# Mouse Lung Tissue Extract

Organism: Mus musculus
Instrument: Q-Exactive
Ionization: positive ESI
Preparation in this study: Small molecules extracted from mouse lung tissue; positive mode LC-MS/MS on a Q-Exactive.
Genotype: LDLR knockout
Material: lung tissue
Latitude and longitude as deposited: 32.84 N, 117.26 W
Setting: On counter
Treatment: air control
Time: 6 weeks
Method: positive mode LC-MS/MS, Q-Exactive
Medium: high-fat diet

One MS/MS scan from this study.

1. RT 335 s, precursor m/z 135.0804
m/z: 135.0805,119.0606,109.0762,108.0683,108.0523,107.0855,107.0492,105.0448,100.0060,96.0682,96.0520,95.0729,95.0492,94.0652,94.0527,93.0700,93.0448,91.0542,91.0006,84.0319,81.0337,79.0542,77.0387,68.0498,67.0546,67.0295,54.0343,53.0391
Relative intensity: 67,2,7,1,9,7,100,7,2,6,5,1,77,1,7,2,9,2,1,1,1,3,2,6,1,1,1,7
Composition C9H11O+; not identified further. (p = 1.00).
Assigned peaks: 135.0805: precursor | 107.0855: C8H11+ | 107.0492: C7H7O+ | 95.0492: C6H7O+ | 53.0391: C4H5+
